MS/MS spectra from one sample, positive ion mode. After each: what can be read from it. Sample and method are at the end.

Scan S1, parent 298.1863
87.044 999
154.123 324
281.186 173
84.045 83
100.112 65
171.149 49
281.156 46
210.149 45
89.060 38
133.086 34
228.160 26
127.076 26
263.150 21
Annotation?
Tentative composition C12H28NO7+. RT 3.8 min.
Fragment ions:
- 154.123 C9H16NO+
- 87.044 C4H7O2+

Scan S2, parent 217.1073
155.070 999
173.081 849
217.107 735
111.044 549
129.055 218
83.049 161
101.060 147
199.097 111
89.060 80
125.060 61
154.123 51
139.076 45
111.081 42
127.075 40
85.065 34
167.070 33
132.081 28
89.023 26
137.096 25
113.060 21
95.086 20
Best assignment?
The ion is C10H17O5+. RT 3.8 min.
Fragment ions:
- 217.107 C10H17O5+ (precursor)
- 199.097 C10H15O4+ (loss of H2O)
- 173.081 C8H13O4+ (loss of C2H4O)
- 155.070 C8H11O3+ (loss of C2H6O2)
- 139.076 C8H11O2+ (loss of C2H6O3)
- 129.055 C6H9O3+ (loss of C4H8O2)
- 127.075 C7H11O2+ (loss of C3H6O3)
- 125.060 C7H9O2+ (loss of C3H8O3)
- 111.081 C7H11O+
- 111.044 C6H7O2+
- 101.060 C5H9O2+
- 89.060 C4H9O2+
- 83.049 C5H7O+

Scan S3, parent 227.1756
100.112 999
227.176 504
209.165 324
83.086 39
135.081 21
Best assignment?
The ion is C12H23N2O2+. RT 3.8 min.
Fragment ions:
- 227.176 C12H23N2O2+ (precursor)
- 209.165 C12H21N2O+ (loss of H2O)
- 100.112 C6H14N+

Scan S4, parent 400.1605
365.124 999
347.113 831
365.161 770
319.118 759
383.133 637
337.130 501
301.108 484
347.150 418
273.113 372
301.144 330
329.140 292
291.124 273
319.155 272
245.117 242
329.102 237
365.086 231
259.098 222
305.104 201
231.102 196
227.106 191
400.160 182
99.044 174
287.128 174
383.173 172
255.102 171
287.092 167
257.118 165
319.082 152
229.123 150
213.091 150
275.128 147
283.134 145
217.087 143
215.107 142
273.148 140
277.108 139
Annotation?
Likely formula C18H22O9 ([M+NH4]+, ion C18H26NO9+). RT 3.8 min.
Fragment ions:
- 400.160 C18H26NO9+ (precursor)
- 365.124 C18H21O8+ (loss of H2O + NH3)
- 347.113 C18H19O7+ (loss of 2 H2O + NH3)
- 329.102 C18H17O6+ (loss of H9NO3)
- 319.118 C17H19O6+ (loss of CH7NO3)
- 319.082 C16H15O7+ (loss of C2H11NO2)
- 301.108 C17H17O5+ (loss of CH9NO4)
- 291.124 C16H19O5+
- 287.128 C17H19O4+
- 287.092 C16H15O5+
- 277.108 C15H17O5+
- 275.128 C16H19O4+
- 273.148 C17H21O3+
- 273.113 C16H17O4+
- 257.118 C16H17O3+
- 255.102 C16H15O3+
- 245.117 C15H17O3+
- 231.102 C14H15O3+
- 229.123 C15H17O2+
- 227.106 C15H15O2+
- 217.087 C13H13O3+
- 215.107 C14H15O2+
- 213.091 C14H13O2+
- 99.044 C5H7O2+

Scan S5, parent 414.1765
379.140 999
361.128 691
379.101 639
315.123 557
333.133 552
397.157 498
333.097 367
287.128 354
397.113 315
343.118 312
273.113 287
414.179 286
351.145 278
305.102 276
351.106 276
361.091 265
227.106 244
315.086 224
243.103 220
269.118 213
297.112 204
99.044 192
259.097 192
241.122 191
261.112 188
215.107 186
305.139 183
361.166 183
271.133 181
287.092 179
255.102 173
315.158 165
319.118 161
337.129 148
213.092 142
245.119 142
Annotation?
Likely formula C19H24O9 ([M+NH4]+, ion C19H28NO9+). RT 3.8 min.
Fragment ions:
- 414.179 C19H28NO9+ (precursor)
- 379.140 C19H23O8+ (loss of H2O + NH3)
- 361.128 C19H21O7+ (loss of 2 H2O + NH3)
- 351.145 C18H23O7+ (loss of CH5NO2)
- 343.118 C19H19O6+ (loss of H9NO3)
- 337.129 C17H21O7+ (loss of C2H7NO2)
- 333.133 C18H21O6+ (loss of CH7NO3)
- 333.097 C17H17O7+ (loss of C2H11NO2)
- 319.118 C17H19O6+ (loss of C2H9NO3)
- 315.123 C18H19O5+ (loss of CH9NO4)
- 315.086 C17H15O6+ (loss of C2H13NO3)
- 305.139 C17H21O5+
- 305.102 C16H17O6+
- 297.112 C18H17O4+
- 287.128 C17H19O4+
- 287.092 C16H15O5+
- 273.113 C16H17O4+
- 271.133 C17H19O3+
- 269.118 C17H17O3+
- 261.112 C15H17O4+
- 255.102 C16H15O3+
- 241.122 C16H17O2+
- 227.106 C15H15O2+
- 215.107 C14H15O2+
- 213.092 C14H13O2+
- 99.044 C5H7O2+

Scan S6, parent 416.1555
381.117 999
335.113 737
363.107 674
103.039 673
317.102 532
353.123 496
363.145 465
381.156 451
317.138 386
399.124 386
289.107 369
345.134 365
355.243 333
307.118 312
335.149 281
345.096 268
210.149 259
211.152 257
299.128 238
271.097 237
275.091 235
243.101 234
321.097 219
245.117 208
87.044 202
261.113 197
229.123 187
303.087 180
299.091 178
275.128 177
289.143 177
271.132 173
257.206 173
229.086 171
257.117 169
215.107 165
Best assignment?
The ion is C18H26NO10+. RT 3.9 min.
Fragment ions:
- 381.117 C18H21O9+ (loss of H2O + NH3)
- 363.107 C18H19O8+ (loss of 2 H2O + NH3)
- 353.123 C17H21O8+ (loss of CH5NO2)
- 345.096 C18H17O7+ (loss of H9NO3)
- 335.113 C17H19O7+ (loss of CH7NO3)
- 321.097 C16H17O7+ (loss of C2H9NO3)
- 317.102 C17H17O6+ (loss of CH9NO4)
- 307.118 C16H19O6+
- 303.087 C16H15O6+
- 299.091 C17H15O5+
- 289.143 C17H21O4+
- 289.107 C16H17O5+
- 275.128 C16H19O4+
- 275.091 C15H15O5+
- 271.132 C17H19O3+
- 271.097 C16H15O4+
- 261.113 C15H17O4+
- 257.117 C16H17O3+
- 245.117 C15H17O3+
- 229.123 C15H17O2+
- 215.107 C14H15O2+
- 210.149 C12H20NO2+
- 103.039 C4H7O3+
- 87.044 C4H7O2+

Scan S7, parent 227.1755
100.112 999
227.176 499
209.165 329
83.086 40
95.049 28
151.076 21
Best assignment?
The ion is C12H23N2O2+. RT 3.9 min.
Fragment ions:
- 227.176 C12H23N2O2+ (precursor)
- 209.165 C12H21N2O+ (loss of H2O)
- 100.112 C6H14N+

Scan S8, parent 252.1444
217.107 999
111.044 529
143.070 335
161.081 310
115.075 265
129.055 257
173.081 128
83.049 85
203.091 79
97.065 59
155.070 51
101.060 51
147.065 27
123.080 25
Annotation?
The ion is C10H22NO6+. RT 3.9 min.
Fragment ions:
- 217.107 C10H17O5+ (loss of H2O + NH3)
- 203.091 C9H15O5+ (loss of CH7NO)
- 173.081 C8H13O4+ (loss of C2H9NO2)
- 161.081 C7H13O4+ (loss of C3H9NO2)
- 155.070 C8H11O3+ (loss of C2H11NO3)
- 143.070 C7H11O3+
- 129.055 C6H9O3+
- 115.075 C6H11O2+
- 111.044 C6H7O2+
- 101.060 C5H9O2+
- 97.065 C6H9O+
- 83.049 C5H7O+

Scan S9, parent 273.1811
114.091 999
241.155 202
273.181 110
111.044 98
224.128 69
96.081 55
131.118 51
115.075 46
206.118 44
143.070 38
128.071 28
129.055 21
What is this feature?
The ion is C13H25N2O4+. RT 4.0 min.
Fragment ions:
- 273.181 C13H25N2O4+ (precursor)
- 241.155 C12H21N2O3+ (loss of CH4O)
- 224.128 C12H18NO3+ (loss of CH7NO)
- 206.118 C12H16NO2+ (loss of CH9NO2)
- 131.118 C6H15N2O+
- 115.075 C6H11O2+
- 114.091 C6H12NO+
- 111.044 C6H7O2+
- 96.081 C6H10N+

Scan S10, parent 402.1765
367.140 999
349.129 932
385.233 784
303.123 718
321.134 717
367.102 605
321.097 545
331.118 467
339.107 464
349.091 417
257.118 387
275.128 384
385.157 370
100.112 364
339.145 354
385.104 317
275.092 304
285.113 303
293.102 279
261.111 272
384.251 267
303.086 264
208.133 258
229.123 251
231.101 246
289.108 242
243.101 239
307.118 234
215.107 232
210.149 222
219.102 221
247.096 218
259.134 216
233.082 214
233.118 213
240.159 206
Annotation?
The ion is C18H28NO9+. RT 4.0 min.
Fragment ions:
- 367.140 C18H23O8+ (loss of H2O + NH3)
- 349.129 C18H21O7+ (loss of 2 H2O + NH3)
- 339.145 C17H23O7+ (loss of CH5NO2)
- 339.107 C16H19O8+ (loss of C2H9NO)
- 331.118 C18H19O6+ (loss of H9NO3)
- 321.134 C17H21O6+ (loss of CH7NO3)
- 321.097 C16H17O7+ (loss of C2H11NO2)
- 307.118 C16H19O6+ (loss of C2H9NO3)
- 303.123 C17H19O5+ (loss of CH9NO4)
- 303.086 C16H15O6+ (loss of C2H13NO3)
- 293.102 C15H17O6+
- 289.108 C16H17O5+
- 285.113 C17H17O4+
- 275.128 C16H19O4+
- 275.092 C15H15O5+
- 261.111 C15H17O4+
- 259.134 C16H19O3+
- 257.118 C16H17O3+
- 243.101 C15H15O3+
- 240.159 C13H22NO3+
- 233.118 C14H17O3+
- 229.123 C15H17O2+
- 219.102 C13H15O3+
- 215.107 C14H15O2+
- 210.149 C12H20NO2+
- 208.133 C12H18NO2+

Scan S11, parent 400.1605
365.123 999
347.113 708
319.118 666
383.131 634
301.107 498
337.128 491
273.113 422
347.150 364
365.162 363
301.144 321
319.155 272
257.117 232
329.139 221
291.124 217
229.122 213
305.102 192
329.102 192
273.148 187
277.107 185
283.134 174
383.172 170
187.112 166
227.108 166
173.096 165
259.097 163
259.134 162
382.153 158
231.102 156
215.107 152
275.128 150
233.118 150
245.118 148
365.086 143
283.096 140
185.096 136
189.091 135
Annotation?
The ion is C18H26NO9+. RT 4.0 min.
Fragment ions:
- 365.123 C18H21O8+ (loss of H2O + NH3)
- 347.113 C18H19O7+ (loss of 2 H2O + NH3)
- 337.128 C17H21O7+ (loss of CH5NO2)
- 329.102 C18H17O6+ (loss of H9NO3)
- 319.118 C17H19O6+ (loss of CH7NO3)
- 305.102 C16H17O6+ (loss of C2H9NO3)
- 301.107 C17H17O5+ (loss of CH9NO4)
- 291.124 C16H19O5+
- 283.096 C17H15O4+
- 277.107 C15H17O5+
- 275.128 C16H19O4+
- 273.148 C17H21O3+
- 273.113 C16H17O4+
- 259.134 C16H19O3+
- 259.097 C15H15O4+
- 257.117 C16H17O3+
- 245.118 C15H17O3+
- 233.118 C14H17O3+
- 231.102 C14H15O3+
- 229.122 C15H17O2+
- 227.108 C15H15O2+
- 215.107 C14H15O2+
- 189.091 C12H13O2+
- 187.112 C13H15O+
- 185.096 C13H13O+
- 173.096 C12H13O+

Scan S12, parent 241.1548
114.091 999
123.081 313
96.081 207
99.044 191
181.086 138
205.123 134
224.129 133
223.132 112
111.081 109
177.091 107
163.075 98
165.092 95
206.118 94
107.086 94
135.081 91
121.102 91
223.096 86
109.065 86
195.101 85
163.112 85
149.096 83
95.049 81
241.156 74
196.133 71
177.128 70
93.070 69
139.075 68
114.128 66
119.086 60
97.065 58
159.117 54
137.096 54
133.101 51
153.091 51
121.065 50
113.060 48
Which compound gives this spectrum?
The ion is C12H21N2O3+. RT 4.0 min.
Fragment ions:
- 241.156 C12H21N2O3+ (precursor)
- 224.129 C12H18NO3+ (loss of NH3)
- 206.118 C12H16NO2+ (loss of H2O + NH3)
- 196.133 C11H18NO2+ (loss of CH3NO)
- 195.101 C11H15O3+ (loss of CH6N2)
- 181.086 C10H13O3+ (loss of C2H8N2)
- 177.091 C11H13O2+ (loss of CH8N2O)
- 165.092 C10H13O2+ (loss of C2H8N2O)
- 163.112 C11H15O+ (loss of CH6N2O2)
- 163.075 C10H11O2+ (loss of C2H10N2O)
- 153.091 C9H13O2+ (loss of C3H8N2O)
- 149.096 C10H13O+ (loss of C2H8N2O2)
- 139.075 C8H11O2+
- 137.096 C9H13O+
- 135.081 C9H11O+
- 133.101 C10H13+
- 123.081 C8H11O+
- 121.102 C9H13+
- 121.065 C8H9O+
- 119.086 C9H11+
- 114.128 C7H16N+
- 114.091 C6H12NO+
- 113.060 C6H9O2+
- 111.081 C7H11O+
- 109.065 C7H9O+
- 107.086 C8H11+
- 99.044 C5H7O2+
- 97.065 C6H9O+
- 96.081 C6H10N+
- 95.049 C6H7O+
- 93.070 C7H9+

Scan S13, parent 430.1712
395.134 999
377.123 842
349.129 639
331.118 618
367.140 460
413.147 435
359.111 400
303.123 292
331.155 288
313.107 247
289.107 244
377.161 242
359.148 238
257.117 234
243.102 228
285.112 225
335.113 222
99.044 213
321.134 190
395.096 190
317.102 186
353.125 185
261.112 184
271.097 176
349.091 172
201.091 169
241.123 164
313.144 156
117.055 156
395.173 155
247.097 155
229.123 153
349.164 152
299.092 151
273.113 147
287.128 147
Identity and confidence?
Likely formula C19H24O10 ([M+NH4]+, ion C19H28NO10+). RT 4.0 min.
Fragment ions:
- 395.134 C19H23O9+ (loss of H2O + NH3)
- 377.123 C19H21O8+ (loss of 2 H2O + NH3)
- 367.140 C18H23O8+ (loss of CH5NO2)
- 349.129 C18H21O7+ (loss of CH7NO3)
- 335.113 C17H19O7+ (loss of C2H9NO3)
- 331.118 C18H19O6+ (loss of CH9NO4)
- 321.134 C17H21O6+
- 317.102 C17H17O6+
- 313.107 C18H17O5+
- 303.123 C17H19O5+
- 299.092 C17H15O5+
- 289.107 C16H17O5+
- 287.128 C17H19O4+
- 285.112 C17H17O4+
- 273.113 C16H17O4+
- 271.097 C16H15O4+
- 261.112 C15H17O4+
- 257.117 C16H17O3+
- 247.097 C14H15O4+
- 241.123 C16H17O2+
- 229.123 C15H17O2+
- 201.091 C13H13O2+
- 117.055 C5H9O3+
- 99.044 C5H7O2+

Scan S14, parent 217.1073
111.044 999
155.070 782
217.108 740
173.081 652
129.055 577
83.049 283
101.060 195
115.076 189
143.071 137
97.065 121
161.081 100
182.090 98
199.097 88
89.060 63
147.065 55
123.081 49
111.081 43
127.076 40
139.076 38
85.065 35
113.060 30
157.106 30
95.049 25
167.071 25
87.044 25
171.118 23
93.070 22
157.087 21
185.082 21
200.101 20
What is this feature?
The ion is C10H17O5+. RT 4.0 min.
Fragment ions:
- 217.108 C10H17O5+ (precursor)
- 199.097 C10H15O4+ (loss of H2O)
- 173.081 C8H13O4+ (loss of C2H4O)
- 161.081 C7H13O4+ (loss of C3H4O)
- 155.070 C8H11O3+ (loss of C2H6O2)
- 147.065 C6H11O4+ (loss of C4H6O)
- 143.071 C7H11O3+ (loss of C3H6O2)
- 129.055 C6H9O3+ (loss of C4H8O2)
- 123.081 C8H11O+ (loss of C2H6O4)
- 115.076 C6H11O2+
- 111.081 C7H11O+
- 111.044 C6H7O2+
- 101.060 C5H9O2+
- 97.065 C6H9O+
- 89.060 C4H9O2+
- 83.049 C5H7O+

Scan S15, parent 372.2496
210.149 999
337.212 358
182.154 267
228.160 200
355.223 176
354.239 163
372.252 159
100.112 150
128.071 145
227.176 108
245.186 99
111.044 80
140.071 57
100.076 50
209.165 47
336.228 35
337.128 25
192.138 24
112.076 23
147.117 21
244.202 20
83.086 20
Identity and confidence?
Likely formula C18H33N3O5 ([M+H]+, ion C18H34N3O5+). RT 4.0 min.
Fragment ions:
- 372.252 C18H34N3O5+ (precursor)
- 355.223 C18H31N2O5+ (loss of NH3)
- 354.239 C18H32N3O4+ (loss of H2O)
- 337.212 C18H29N2O4+ (loss of H2O + NH3)
- 245.186 C12H25N2O3+
- 228.160 C12H22NO3+
- 227.176 C12H23N2O2+
- 210.149 C12H20NO2+
- 209.165 C12H21N2O+
- 182.154 C11H20NO+
- 140.071 C7H10NO2+
- 128.071 C6H10NO2+
- 111.044 C6H7O2+
- 100.112 C6H14N+
- 100.076 C5H10NO+

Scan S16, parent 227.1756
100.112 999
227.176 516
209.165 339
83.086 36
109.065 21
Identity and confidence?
The ion is C12H23N2O2+. Possibly formed in the source. RT 4.0 min.
Fragment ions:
- 227.176 C12H23N2O2+ (precursor)
- 209.165 C12H21N2O+ (loss of H2O)
- 100.112 C6H14N+

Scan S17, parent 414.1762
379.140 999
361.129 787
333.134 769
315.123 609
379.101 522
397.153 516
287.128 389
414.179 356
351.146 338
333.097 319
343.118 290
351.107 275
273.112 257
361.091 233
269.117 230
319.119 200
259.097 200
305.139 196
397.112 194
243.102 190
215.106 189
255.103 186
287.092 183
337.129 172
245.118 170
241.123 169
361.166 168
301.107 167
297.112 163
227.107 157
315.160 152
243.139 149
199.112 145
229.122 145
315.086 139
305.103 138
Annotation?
Likely formula C19H24O9 ([M+NH4]+, ion C19H28NO9+). RT 4.1 min.
Fragment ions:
- 414.179 C19H28NO9+ (precursor)
- 379.140 C19H23O8+ (loss of H2O + NH3)
- 361.129 C19H21O7+ (loss of 2 H2O + NH3)
- 351.107 C17H19O8+ (loss of C2H9NO)
- 343.118 C19H19O6+ (loss of H9NO3)
- 337.129 C17H21O7+ (loss of C2H7NO2)
- 333.134 C18H21O6+ (loss of CH7NO3)
- 333.097 C17H17O7+ (loss of C2H11NO2)
- 315.123 C18H19O5+ (loss of CH9NO4)
- 315.086 C17H15O6+ (loss of C2H13NO3)
- 305.139 C17H21O5+
- 305.103 C16H17O6+
- 301.107 C17H17O5+
- 297.112 C18H17O4+
- 287.128 C17H19O4+
- 287.092 C16H15O5+
- 273.112 C16H17O4+
- 269.117 C17H17O3+
- 245.118 C15H17O3+
- 243.139 C16H19O2+
- 241.123 C16H17O2+
- 229.122 C15H17O2+
- 227.107 C15H15O2+
- 215.106 C14H15O2+
- 199.112 C14H15O+

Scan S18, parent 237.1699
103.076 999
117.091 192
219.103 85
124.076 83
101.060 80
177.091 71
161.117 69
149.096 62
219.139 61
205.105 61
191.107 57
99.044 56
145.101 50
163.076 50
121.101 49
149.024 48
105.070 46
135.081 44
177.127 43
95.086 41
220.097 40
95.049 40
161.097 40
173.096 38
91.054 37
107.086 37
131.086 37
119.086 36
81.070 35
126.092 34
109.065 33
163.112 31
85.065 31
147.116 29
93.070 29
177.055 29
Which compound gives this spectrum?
Likely formula C11H24O5 ([M+H]+, ion C11H25O5+). Likely class: Organooxygen compounds. RT 4.1 min.
Fragment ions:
- 161.117 C8H17O3+ (loss of C3H8O2)
- 149.096 C10H13O+ (loss of CH12O4)
- 135.081 C9H11O+
- 121.101 C9H13+
- 117.091 C6H13O2+
- 105.070 C8H9+
- 103.076 C5H11O2+
- 101.060 C5H9O2+
- 99.044 C5H7O2+
- 95.086 C7H11+

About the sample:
Source given for the study: environmental samples
Acquired on: Q Exactive
Material: reef water dissolved organic matter
Setting: coral reef
Data set: Moorea2021 Diel PearlJam Recharge
Repository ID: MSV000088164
